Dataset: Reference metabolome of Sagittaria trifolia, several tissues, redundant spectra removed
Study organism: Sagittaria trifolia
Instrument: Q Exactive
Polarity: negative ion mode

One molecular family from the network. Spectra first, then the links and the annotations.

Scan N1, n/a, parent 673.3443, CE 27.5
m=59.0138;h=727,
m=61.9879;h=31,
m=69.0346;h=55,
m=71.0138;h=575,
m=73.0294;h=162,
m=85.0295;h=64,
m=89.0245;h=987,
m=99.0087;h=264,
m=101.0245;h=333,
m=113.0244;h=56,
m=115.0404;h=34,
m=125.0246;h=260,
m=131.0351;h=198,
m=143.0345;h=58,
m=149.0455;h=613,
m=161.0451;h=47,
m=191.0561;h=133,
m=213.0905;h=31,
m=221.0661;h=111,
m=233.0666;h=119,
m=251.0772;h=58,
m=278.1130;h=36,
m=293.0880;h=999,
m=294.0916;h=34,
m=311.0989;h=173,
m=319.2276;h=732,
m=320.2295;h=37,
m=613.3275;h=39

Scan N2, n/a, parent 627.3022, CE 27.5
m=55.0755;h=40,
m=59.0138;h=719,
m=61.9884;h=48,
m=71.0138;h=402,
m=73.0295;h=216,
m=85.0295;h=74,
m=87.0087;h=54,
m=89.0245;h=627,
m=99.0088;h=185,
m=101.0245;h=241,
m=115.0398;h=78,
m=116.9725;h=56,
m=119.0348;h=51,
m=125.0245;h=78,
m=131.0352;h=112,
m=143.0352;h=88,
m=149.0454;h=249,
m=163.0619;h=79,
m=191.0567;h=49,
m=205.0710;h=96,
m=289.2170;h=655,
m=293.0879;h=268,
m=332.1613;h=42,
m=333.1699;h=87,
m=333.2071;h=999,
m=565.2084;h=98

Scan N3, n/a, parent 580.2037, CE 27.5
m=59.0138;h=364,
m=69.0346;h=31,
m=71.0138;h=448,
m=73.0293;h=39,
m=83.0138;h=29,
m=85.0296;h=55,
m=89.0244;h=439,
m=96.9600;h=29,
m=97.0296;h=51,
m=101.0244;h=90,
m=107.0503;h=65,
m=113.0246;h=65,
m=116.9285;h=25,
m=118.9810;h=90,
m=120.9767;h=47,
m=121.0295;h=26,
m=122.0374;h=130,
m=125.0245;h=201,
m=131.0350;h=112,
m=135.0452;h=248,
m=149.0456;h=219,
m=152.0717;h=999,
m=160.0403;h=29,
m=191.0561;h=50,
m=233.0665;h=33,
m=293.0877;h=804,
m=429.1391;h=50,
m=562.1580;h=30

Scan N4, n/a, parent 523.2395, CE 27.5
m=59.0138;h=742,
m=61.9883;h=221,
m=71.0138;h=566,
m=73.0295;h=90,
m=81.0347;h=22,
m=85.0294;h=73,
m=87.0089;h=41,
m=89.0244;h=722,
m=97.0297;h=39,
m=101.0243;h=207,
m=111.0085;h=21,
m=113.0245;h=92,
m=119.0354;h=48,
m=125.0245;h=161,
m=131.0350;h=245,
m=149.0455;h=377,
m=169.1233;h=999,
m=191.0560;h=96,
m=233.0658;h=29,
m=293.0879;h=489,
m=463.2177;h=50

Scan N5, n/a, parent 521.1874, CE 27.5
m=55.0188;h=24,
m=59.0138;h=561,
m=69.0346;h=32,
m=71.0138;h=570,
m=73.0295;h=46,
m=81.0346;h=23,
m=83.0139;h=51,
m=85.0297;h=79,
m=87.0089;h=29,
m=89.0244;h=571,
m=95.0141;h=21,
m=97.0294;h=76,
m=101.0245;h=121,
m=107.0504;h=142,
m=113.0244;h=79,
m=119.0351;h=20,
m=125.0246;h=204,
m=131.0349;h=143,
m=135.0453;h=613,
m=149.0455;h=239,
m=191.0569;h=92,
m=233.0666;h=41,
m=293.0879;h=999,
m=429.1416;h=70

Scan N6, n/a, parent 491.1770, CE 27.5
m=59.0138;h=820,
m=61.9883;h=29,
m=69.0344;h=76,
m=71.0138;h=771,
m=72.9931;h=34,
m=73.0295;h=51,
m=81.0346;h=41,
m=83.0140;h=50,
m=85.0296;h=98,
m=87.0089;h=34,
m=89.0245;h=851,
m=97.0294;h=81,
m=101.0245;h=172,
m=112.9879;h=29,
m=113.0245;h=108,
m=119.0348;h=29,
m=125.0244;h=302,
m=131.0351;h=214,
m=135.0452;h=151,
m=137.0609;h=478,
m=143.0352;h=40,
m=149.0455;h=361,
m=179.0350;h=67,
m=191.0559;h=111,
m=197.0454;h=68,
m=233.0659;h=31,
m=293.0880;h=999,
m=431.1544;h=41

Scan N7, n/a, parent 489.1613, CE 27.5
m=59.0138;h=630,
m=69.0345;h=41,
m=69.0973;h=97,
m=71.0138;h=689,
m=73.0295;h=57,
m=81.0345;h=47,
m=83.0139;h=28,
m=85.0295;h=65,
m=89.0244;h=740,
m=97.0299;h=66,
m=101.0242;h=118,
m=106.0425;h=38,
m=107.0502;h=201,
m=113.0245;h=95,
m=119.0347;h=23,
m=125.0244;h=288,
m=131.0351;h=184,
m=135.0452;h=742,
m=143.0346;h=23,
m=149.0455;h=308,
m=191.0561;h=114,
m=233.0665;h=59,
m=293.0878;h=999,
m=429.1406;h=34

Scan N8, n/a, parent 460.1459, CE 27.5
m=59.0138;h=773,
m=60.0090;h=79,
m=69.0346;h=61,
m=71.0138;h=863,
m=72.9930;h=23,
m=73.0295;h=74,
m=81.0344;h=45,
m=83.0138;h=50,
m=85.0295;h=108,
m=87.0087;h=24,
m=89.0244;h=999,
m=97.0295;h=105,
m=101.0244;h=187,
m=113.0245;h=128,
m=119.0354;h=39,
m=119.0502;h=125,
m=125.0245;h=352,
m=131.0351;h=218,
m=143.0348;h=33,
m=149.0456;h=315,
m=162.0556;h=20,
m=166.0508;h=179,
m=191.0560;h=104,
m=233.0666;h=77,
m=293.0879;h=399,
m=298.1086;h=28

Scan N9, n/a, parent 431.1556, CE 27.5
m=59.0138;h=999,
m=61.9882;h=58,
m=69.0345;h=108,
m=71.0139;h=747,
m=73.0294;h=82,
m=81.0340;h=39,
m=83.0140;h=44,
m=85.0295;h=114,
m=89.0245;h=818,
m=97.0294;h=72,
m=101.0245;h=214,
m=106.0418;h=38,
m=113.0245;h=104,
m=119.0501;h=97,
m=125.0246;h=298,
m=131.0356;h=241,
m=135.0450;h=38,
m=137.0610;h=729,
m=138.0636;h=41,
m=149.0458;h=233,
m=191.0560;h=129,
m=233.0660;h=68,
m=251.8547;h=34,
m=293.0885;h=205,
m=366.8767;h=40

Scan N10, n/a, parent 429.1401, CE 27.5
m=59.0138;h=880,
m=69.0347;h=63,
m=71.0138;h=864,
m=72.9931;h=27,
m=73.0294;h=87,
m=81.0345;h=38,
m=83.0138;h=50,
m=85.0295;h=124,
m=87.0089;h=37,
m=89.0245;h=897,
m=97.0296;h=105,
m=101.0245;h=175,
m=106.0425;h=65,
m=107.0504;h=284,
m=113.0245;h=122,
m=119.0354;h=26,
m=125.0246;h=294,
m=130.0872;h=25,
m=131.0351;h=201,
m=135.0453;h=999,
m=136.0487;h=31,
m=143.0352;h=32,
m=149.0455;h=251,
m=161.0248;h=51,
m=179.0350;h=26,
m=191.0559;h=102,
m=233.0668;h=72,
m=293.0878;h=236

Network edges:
N9 - N10: 2.0155 (+H2)
N6 - N9: 60.0214 (+C2H4O2)
N2 - N9: 196.1466 (+C12H20O2)
N7 - N10: 60.0212 (+C2H4O2)
N5 - N10: 92.0473 (+C3H8O3)
N8 - N10: 31.0058 (+HNO)
N3 - N10: 151.0636 (+C8H9NO2)
N4 - N6: 32.0625 (+C2H8)
N1 - N6: 182.1673 (+C12H22O)

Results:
N9: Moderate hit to osmanthuside H, OCC1(O)COC(OCC2OC(OCCc3ccc(O)cc3)C(O)C(O)C2O)C1O; C19H28O11 as [M-H]-. The formula is firmer than the structure.
N10: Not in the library, but it fragments like Phenyl 6-O-[(2R,3R,4R)-3,4-dihydroxy-4-(hydroxymethyl)tetrahydro-2-furanyl]-beta-D-glucopyranoside (OCC1(O)COC(OCC2OC(Oc3ccccc3)C(O)C(O)C2O)C1O) offset by +42.0106 = +C2H2O. Likely C19H26O11, observed as [M-H]-. Suggests an acetyl group added. The link is tentative.
N6: Main product ions: 293.0880 C11H17O9-, 89.0245 C3H5O3-, 59.0138 C2H3O2-. Composition C21H31O13-; not identified further. Confidence 1.00.
N2: Composition C31H47O13-; not identified further. Likely class: Prenol lipids.
N7: Tentative composition C21H29O13-.
N5: Composition C22H33O14-; not identified further.
N8: C19H26NO12-; most likely C19H27NO12 as [M-H]-. No structure assigned.
N3: Tentative composition C27H34NO13-.
N4: Peaks explained: 293.0879 C11H17O9-, 169.1233 C10H17O2-, 149.0455 C5H9O5-, 89.0244 C3H5O3-, 71.0138 C3H3O2-, 59.0138 C2H3O2-. Composition C23H39O13-; not identified further. Confidence 1.00.
N1: Tentative composition C33H53O14-.
